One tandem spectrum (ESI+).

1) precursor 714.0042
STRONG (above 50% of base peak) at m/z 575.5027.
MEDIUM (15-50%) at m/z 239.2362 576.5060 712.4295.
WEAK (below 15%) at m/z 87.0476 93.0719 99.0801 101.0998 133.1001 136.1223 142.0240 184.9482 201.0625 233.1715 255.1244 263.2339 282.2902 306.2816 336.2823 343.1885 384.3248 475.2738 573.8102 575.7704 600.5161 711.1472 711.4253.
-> Not annotated. Retention time: 9.6 min.

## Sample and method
Organism or sample type: Homo sapiens
Mass spectrometer: maXis
Clinical group: healthy
Method: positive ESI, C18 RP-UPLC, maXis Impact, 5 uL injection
Extract: methanol-water (4:1)
Material: breast milk
